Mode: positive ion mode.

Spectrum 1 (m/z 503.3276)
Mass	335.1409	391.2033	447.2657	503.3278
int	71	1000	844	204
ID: C30H48O4P+; most likely C30H47O4P as [M+H]+. No structure assigned. Confidence 0.97. Retention 2991 s.
Assigned peaks: 503.3278 = C30H48O4P+ (precursor); 447.2657 = C26H40O4P+ loss of C4H8; 391.2033 = C22H32O4P+; 335.1409 = C18H24O4P+

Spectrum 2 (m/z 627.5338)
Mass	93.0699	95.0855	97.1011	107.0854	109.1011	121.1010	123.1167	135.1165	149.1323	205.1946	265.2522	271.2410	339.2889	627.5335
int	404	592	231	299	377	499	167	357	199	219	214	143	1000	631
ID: C41H71O4+; most likely C41H72O5 as [M+H-H2O]+. No structure assigned. Likely class: Glycerolipids. Confidence 0.96. Retention 3029 s.
Assigned peaks: 627.5335 = C41H71O4+ (precursor); 339.2889 = C21H39O3+; 271.2410 = C20H31+; 265.2522 = C18H33O+; 205.1946 = C15H25+; 149.1323 = C11H17+; 135.1165 = C10H15+; 123.1167 = C9H15+; 121.1010 = C9H13+; 109.1011 = C8H13+; 107.0854 = C8H11+; 97.1011 = C7H13+; 95.0855 = C7H11+; 93.0699 = C7H9+

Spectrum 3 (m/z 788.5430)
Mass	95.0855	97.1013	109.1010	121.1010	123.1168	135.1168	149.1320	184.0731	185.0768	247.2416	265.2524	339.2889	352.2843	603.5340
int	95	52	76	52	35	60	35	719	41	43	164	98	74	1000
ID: phosphatidylserine; PS 36:2; C42H78NO10P; [M+H]+. Retention 3066 s.
Assigned peaks: 603.5340 = C39H71O4+; 352.2843 = C21H38NO3+; 339.2889 = C21H39O3+; 265.2524 = C18H33O+; 247.2416 = C18H31+; 135.1168 = C10H15+; 121.1010 = C9H13+; 109.1010 = C8H13+; 97.1013 = C7H13+; 95.0855 = C7H11+

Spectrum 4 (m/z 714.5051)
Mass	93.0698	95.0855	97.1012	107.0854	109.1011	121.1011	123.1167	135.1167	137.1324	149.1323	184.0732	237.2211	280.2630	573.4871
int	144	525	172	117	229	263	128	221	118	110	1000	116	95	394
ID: Composition C39H73NO8P+; not identified further. Likely class: Glycerophospholipids. Confidence 0.98. Retention 3104 s.
Assigned peaks: 573.4871 = C37H65O4+; 280.2630 = C18H34NO+; 237.2211 = C16H29O+; 184.0732 = C5H15NO4P+; 149.1323 = C11H17+; 137.1324 = C10H17+; 135.1167 = C10H15+; 123.1167 = C9H15+; 121.1011 = C9H13+; 109.1011 = C8H13+; 107.0854 = C8H11+; 97.1012 = C7H13+; 95.0855 = C7H11+; 93.0698 = C7H9+

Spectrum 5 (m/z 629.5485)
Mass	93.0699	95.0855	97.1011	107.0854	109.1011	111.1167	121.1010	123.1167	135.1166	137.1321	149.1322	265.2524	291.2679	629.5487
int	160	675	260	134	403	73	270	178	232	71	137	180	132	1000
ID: Best ion formula, uncertain: C41H73O4+. Retention 3119 s.
Assigned peaks: 629.5487 = C41H73O4+ (precursor); 291.2679 = C20H35O+; 265.2524 = C18H33O+; 149.1322 = C11H17+; 137.1321 = C10H17+; 135.1166 = C10H15+; 123.1167 = C9H15+; 121.1010 = C9H13+; 111.1167 = C8H15+; 109.1011 = C8H13+; 107.0854 = C8H11+; 97.1011 = C7H13+; 95.0855 = C7H11+; 93.0699 = C7H9+

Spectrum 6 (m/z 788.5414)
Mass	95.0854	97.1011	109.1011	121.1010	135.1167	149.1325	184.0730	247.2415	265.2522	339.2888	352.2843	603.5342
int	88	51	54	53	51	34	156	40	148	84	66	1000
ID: phosphatidylserine; PS 36:2; C42H78NO10P; [M+H]+. Retention 3126 s.
Assigned peaks: 603.5342 = C39H71O4+; 352.2843 = C21H38NO3+; 339.2888 = C21H39O3+; 265.2522 = C18H33O+; 247.2415 = C18H31+; 135.1167 = C10H15+; 121.1010 = C9H13+; 109.1011 = C8H13+; 97.1011 = C7H13+; 95.0854 = C7H11+

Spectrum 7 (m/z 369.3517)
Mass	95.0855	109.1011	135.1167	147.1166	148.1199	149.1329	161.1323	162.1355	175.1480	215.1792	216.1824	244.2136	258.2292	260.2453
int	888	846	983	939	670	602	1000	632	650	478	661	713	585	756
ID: Composition C27H45+; not identified further. Likely class: Steroids and steroid derivatives. Confidence 1.00. Retention 3152 s.
Assigned peaks: 215.1792 = C16H23+; 175.1480 = C13H19+; 161.1323 = C12H17+; 149.1329 = C11H17+; 147.1166 = C11H15+; 135.1167 = C10H15+; 109.1011 = C8H13+; 95.0855 = C7H11+
Structure candidates, most likely first: Cholesterol, CC(C)CCCC(C)C1CCC2C3CC=C4CC(O)CCC4(C)C3CCC12C as [M+H-H2O]+: 0.04; CC(C)CCCC(C)C1CCC2C3C(O)CC4=CCCCC4(C)C3CCC12C as [M+H-H2O]+: 0.03; 9,10-seco-5,7,10(19)-cholestatriene, C=C1CCCCC1=CC=C1CCCC2(C)C1CCC2C(C)CCCC(C)C as [M+H]+: 0.03; not listed: 0.90

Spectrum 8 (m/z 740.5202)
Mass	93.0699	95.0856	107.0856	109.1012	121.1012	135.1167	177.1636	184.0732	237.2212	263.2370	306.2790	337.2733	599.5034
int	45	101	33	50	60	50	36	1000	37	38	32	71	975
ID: Composition C41H75NO8P+; not identified further. Likely class: Glycerophospholipids. Confidence 1.00. Retention 3187 s.
Assigned peaks: 599.5034 = C39H67O4+; 337.2733 = C21H37O3+; 184.0732 = C5H15NO4P+; 135.1167 = C10H15+; 121.1012 = C9H13+; 109.1012 = C8H13+; 95.0856 = C7H11+; 93.0699 = C7H9+

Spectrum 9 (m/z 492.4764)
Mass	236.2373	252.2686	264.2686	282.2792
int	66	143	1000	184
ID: Lipid: Cer 18:1;O2/14:0 (C32H63NO3, [M+H-H2O]+). Retention 3194 s.
Assigned peaks: 282.2792 = C18H36NO+; 264.2686 = C18H34N+; 252.2686 = C17H34N+; 236.2373 = C16H30N+

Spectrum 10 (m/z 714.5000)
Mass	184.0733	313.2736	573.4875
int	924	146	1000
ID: Composition C39H73NO8P+; not identified further. Likely class: Glycerophospholipids. Confidence 0.99. Retention 3206 s.
Assigned peaks: 573.4875 = C37H65O4+; 313.2736 = C19H37O3+; 184.0733 = C5H15NO4P+

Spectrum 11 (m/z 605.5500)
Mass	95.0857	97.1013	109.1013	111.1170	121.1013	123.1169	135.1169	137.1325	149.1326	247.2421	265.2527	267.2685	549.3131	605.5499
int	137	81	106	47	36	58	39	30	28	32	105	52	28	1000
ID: C39H73O4+; most likely C39H74O5 as [M+H-H2O]+. No structure assigned. Likely class: Glycerolipids. Confidence 0.94. Retention 3210 s.
Assigned peaks: 605.5499 = C39H73O4+ (precursor); 267.2685 = C18H35O+; 265.2527 = C18H33O+; 247.2421 = C18H31+; 149.1326 = C11H17+; 137.1325 = C10H17+; 135.1169 = C10H15+; 123.1169 = C9H15+; 121.1013 = C9H13+; 111.1170 = C8H15+; 109.1013 = C8H13+; 97.1013 = C7H13+; 95.0857 = C7H11+

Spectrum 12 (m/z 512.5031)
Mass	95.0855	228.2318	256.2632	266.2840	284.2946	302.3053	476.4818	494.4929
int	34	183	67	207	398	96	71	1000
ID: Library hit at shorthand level: Cer 32:0;O2 | C32H65NO3 | [M+H]+. Class: ceramide. Retention 3283 s.
Assigned peaks: 494.4929 = C32H64NO2+ loss of H2O; 476.4818 = C32H62NO+ loss of 2 H2O; 302.3053 = C18H40NO2+; 284.2946 = C18H38NO+; 266.2840 = C18H36N+; 256.2632 = C16H34NO+; 228.2318 = C14H30NO+; 95.0855 = C7H11+

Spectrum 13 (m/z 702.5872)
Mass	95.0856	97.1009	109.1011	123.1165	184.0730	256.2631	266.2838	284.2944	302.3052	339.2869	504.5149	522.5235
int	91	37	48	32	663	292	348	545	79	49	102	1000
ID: [M+H]+ of HexCer 34:0;O2, C40H79NO8; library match, given at the level the spectrum supports. Belongs to hexosylceramide. Retention 3283 s.
Assigned peaks: 522.5235 = C34H68NO2+; 504.5149 = C34H66NO+; 302.3052 = C18H40NO2+; 284.2944 = C18H38NO+; 266.2838 = C18H36N+; 256.2631 = C16H34NO+; 184.0730 = C9H12O4+•; 95.0856 = C7H11+

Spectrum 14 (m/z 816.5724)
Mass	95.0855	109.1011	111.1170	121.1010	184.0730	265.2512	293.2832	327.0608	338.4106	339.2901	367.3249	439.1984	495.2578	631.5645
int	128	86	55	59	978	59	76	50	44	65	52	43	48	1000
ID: Lipid: PS 38:2 (C44H82NO10P, [M+H]+). Retention 3315 s.
Assigned peaks: 631.5645 = C41H75O4+; 339.2901 = C21H39O3+; 327.0608 = C14H16O7P+; 293.2832 = C20H37O+; 265.2512 = C18H33O+; 121.1010 = C9H13+; 111.1170 = C8H15+; 109.1011 = C8H13+; 95.0855 = C7H11+

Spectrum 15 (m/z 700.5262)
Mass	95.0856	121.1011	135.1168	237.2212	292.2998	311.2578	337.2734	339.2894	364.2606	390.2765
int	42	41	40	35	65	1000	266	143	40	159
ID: C39H75NO7P+; most likely C39H74NO7P as [M+H]+. No structure assigned. Likely class: Glycerophospholipids. Confidence 0.99. Retention 3382 s.
Assigned peaks: 390.2765 = C20H41NO4P+; 339.2894 = C21H39O3+; 337.2734 = C21H37O3+; 311.2578 = C19H35O3+; 292.2998 = C20H38N+; 121.1011 = C9H13+; 95.0856 = C7H11+

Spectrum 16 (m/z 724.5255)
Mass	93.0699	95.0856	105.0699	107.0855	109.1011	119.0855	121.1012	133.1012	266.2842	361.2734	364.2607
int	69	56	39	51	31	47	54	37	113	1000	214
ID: Composition C41H75NO7P+; not identified further. Likely class: Glycerophospholipids. Confidence 1.00. Retention 3393 s.
Assigned peaks: 364.2607 = C18H39NO4P+; 361.2734 = C23H37O3+; 266.2842 = C18H36N+; 121.1012 = C9H13+; 119.0855 = C9H11+; 107.0855 = C8H11+; 95.0856 = C7H11+; 93.0699 = C7H9+

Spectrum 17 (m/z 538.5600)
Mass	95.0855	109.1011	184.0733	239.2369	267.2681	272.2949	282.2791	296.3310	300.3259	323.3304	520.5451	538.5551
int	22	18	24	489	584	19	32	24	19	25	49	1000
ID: Composition C35H72NO2+; not identified further. Confidence 0.93. Retention 3461 s.
Assigned peaks: 538.5551 = C35H72NO2+ (precursor); 520.5451 = C35H70NO+ loss of H2O; 323.3304 = C22H43O+; 296.3310 = C20H42N+; 282.2791 = C18H36NO+; 267.2681 = C18H35O+; 239.2369 = C16H31O+

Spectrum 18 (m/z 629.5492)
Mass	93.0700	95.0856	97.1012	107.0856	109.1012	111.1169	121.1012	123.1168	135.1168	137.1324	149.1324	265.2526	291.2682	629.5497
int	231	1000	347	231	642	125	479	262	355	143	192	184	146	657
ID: Best ion formula, uncertain: C41H73O4+. Retention 3464 s.
Assigned peaks: 629.5497 = C41H73O4+ (precursor); 291.2682 = C20H35O+; 265.2526 = C18H33O+; 149.1324 = C11H17+; 137.1324 = C10H17+; 135.1168 = C10H15+; 123.1168 = C9H15+; 121.1012 = C9H13+; 111.1169 = C8H15+; 109.1012 = C8H13+; 107.0856 = C8H11+; 97.1012 = C7H13+; 95.0856 = C7H11+; 93.0700 = C7H9+

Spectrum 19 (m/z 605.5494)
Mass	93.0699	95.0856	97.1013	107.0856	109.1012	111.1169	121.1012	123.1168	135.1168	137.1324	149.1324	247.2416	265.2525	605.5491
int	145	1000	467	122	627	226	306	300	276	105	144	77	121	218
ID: C39H73O4+; most likely C39H74O5 as [M+H-H2O]+. No structure assigned. Likely class: Glycerolipids. Confidence 0.95. Retention 3559 s.
Assigned peaks: 605.5491 = C39H73O4+ (precursor); 265.2525 = C18H33O+; 247.2416 = C18H31+; 149.1324 = C11H17+; 137.1324 = C10H17+; 135.1168 = C10H15+; 123.1168 = C9H15+; 121.1012 = C9H13+; 111.1169 = C8H15+; 109.1012 = C8H13+; 107.0856 = C8H11+; 97.1013 = C7H13+; 95.0856 = C7H11+; 93.0699 = C7H9+

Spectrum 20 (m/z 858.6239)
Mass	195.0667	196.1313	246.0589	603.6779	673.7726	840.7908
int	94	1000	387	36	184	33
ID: Unassigned. Retention 3562 s.

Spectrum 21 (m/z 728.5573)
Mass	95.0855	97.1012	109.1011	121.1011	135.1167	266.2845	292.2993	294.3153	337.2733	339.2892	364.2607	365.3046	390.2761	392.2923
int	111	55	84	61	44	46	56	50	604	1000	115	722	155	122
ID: C41H79NO7P+; most likely C41H78NO7P as [M+H]+. No structure assigned. Likely class: Glycerophospholipids. Confidence 1.00. Retention 3588 s.
Assigned peaks: 390.2761 = C20H41NO4P+; 365.3046 = C23H41O3+; 339.2892 = C21H39O3+; 337.2733 = C21H37O3+; 294.3153 = C20H40N+; 292.2993 = C20H38N+; 266.2845 = C18H36N+; 135.1167 = C10H15+; 121.1011 = C9H13+; 109.1011 = C8H13+; 97.1012 = C7H13+; 95.0855 = C7H11+

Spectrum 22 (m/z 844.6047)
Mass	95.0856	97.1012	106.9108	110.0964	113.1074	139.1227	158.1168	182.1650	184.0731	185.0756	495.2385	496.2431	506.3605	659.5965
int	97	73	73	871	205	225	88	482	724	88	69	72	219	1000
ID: Level 3: PS 40:2 | C46H86NO10P | [M+H]+. Only the total of carbons and double bonds is known. Retention 3592 s.
Assigned peaks: 659.5965 = C43H79O4+; 506.3605 = C26H53NO6P+; 495.2385 = C22H40O10P+; 158.1168 = C8H16NO2+; 110.0964 = C7H12N+; 97.1012 = C7H13+; 95.0856 = C7H11+

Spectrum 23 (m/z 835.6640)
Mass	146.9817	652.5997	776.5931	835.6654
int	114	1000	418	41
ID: Lipid SM 42:2;O2 (C47H93N2O6P, [M+Na]+); chains and positions are not fixed. Confidence 0.95. Retention 3679 s.
Assigned peaks: 835.6654 = C47H93N2NaO6P+ (precursor); 776.5931 = C44H84NNaO6P+ loss of C3H9N; 146.9817 = C2H5NaO4P+

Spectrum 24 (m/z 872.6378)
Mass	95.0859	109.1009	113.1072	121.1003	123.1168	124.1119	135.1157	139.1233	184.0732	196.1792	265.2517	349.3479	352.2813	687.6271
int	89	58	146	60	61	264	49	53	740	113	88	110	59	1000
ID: Fragments are those of a phosphatidylserine. Mass fits PS 42:2, C48H90NO10P, as [M+H]+. Retention 3742 s.
Assigned peaks: 687.6271 = C45H83O4+; 349.3479 = C24H45O+; 265.2517 = C18H33O+; 135.1157 = C10H15+; 124.1119 = C8H14N+; 123.1168 = C9H15+; 121.1003 = C9H13+; 109.1009 = C8H13+; 95.0859 = C7H11+

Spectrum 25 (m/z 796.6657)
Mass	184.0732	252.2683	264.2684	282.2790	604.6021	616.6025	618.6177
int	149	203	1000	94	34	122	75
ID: Head-group and chain ions give hexosylceramide: HexCer 18:1;O2/23:1, C47H89NO8, [M+H]+. Double-bond positions are not determined. Retention 3743 s.
Assigned peaks: 618.6177 = C41H80NO2+; 616.6025 = C41H78NO2+; 282.2790 = C18H36NO+; 264.2684 = C18H34N+; 252.2683 = C17H34N+

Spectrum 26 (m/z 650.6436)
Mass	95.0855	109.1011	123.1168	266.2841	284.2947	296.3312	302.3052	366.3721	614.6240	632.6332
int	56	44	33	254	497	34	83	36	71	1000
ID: C42H84NO3+; most likely C42H83NO3 as [M+H]+. No structure assigned. Likely class: Sphingolipids. Confidence 1.00. Retention 3759 s.
Assigned peaks: 632.6332 = C42H82NO2+ loss of H2O; 614.6240 = C42H80NO+ loss of 2 H2O; 302.3052 = C18H40NO2+; 284.2947 = C18H38NO+; 266.2841 = C18H36N+; 109.1011 = C8H13+; 95.0855 = C7H11+

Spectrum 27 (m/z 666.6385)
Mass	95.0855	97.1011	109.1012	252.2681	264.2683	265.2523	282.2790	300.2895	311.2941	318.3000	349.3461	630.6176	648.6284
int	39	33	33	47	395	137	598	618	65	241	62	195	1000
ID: C42H84NO4+; most likely C42H83NO4 as [M+H]+. No structure assigned. Likely class: Sphingolipids. Confidence 1.00. Retention 3796 s.
Assigned peaks: 648.6284 = C42H82NO3+ loss of H2O; 630.6176 = C42H80NO2+ loss of 2 H2O; 349.3461 = C24H45O+; 318.3000 = C18H40NO3+; 311.2941 = C20H39O2+; 300.2895 = C18H38NO2+; 282.2790 = C18H36NO+; 265.2523 = C18H33O+; 264.2683 = C18H34N+; 252.2681 = C17H34N+

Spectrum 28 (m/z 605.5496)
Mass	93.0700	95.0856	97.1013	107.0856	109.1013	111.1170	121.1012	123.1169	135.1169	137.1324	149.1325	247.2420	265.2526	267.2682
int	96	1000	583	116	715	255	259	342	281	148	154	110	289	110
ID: Composition C39H73O4+; not identified further. Likely class: Glycerolipids. Confidence 1.00. Retention 3838 s.
Assigned peaks: 267.2682 = C18H35O+; 265.2526 = C18H33O+; 247.2420 = C18H31+; 149.1325 = C11H17+; 137.1324 = C10H17+; 135.1169 = C10H15+; 123.1169 = C9H15+; 121.1012 = C9H13+; 111.1170 = C8H15+; 109.1013 = C8H13+; 107.0856 = C8H11+; 97.1013 = C7H13+; 95.0856 = C7H11+; 93.0700 = C7H9+

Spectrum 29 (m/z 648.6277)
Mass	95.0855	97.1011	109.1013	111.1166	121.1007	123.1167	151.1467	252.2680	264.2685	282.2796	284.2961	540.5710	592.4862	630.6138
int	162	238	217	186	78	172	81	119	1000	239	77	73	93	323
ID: Level 3: Cer 18:1;O2/24:1 | C42H81NO3 | [M+H]+. Double-bond positions are not determined. Retention 3851 s.
Assigned peaks: 630.6138 = C42H80NO2+ loss of H2O; 540.5710 = C35H74NO2+; 284.2961 = C18H38NO+; 282.2796 = C18H36NO+; 264.2685 = C18H34N+; 252.2680 = C17H34N+; 123.1167 = C9H15+; 121.1007 = C9H13+; 111.1166 = C8H15+; 109.1013 = C8H13+; 97.1011 = C7H13+; 95.0855 = C7H11+

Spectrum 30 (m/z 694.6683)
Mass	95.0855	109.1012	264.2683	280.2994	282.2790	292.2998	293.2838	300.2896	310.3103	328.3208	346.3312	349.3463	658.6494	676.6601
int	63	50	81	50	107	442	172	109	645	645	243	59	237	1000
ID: C44H88NO4+; most likely C44H87NO4 as [M+H]+. No structure assigned. Likely class: Sphingolipids. Confidence 0.96. Retention 3894 s.
Assigned peaks: 676.6601 = C44H86NO3+ loss of H2O; 658.6494 = C44H84NO2+ loss of 2 H2O; 349.3463 = C24H45O+; 346.3312 = C20H44NO3+; 328.3208 = C20H42NO2+; 310.3103 = C20H40NO+; 300.2896 = C18H38NO2+; 293.2838 = C20H37O+; 292.2998 = C20H38N+; 282.2790 = C18H36NO+; 280.2994 = C19H38N+; 264.2683 = C18H34N+; 109.1012 = C8H13+; 95.0855 = C7H11+

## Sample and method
Species: Homo sapiens
Instrument: LTQ Orbitrap Velos
Run details: material: primary human airway epithelial cells; time: 36 h; method: lipidomics LC-MS/MS positive mode, HSS T3 column, LTQ Orbitrap Velos; treatment: mock infection
Dataset: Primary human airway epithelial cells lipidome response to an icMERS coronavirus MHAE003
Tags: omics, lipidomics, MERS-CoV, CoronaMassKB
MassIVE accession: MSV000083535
